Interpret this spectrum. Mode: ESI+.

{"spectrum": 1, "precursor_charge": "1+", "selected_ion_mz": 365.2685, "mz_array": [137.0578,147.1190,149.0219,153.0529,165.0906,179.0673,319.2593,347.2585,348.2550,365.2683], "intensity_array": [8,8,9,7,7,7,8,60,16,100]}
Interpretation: Ion C22H37O4+, likely [M+H]+ of C22H36O4; structure open. Confidence 0.77. RT = 403 s.
Candidates for C22H36O4 [M+H]+, with the chance of each: 6-dodecanoyl-2,2,4,4-tetramethylcyclohexane-1,3,5-trione, CCCCCCCCCCCC(=O)C1C(=O)C(C)(C)C(=O)C(C)(C)C1=O (7%); 2,4-dihydroxy-6-pentadecylbenzoic acid, CCCCCCCCCCCCCCCc1cc(O)cc(O)c1C(=O)O (3%); something else (90%)
Annotated peaks: 137.0578 C8H9O2+; 149.0219 C8H5O3+; 153.0529 C8H9O3+; 165.0906 C10H13O2+; 179.0673 C10H11O3+; 319.2593 C21H35O2+ loss of CH2O2; 347.2585 C22H35O3+ loss of H2O; 365.2683 C22H37O4+ precursor

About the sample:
Source: Ceratotherium simum simum
Acquired on: maXis
Preparation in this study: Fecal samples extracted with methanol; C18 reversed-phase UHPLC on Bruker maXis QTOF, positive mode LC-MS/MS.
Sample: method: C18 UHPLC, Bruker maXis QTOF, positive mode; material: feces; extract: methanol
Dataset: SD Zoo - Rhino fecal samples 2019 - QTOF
Keywords: rhino, transition, fecal metabolome
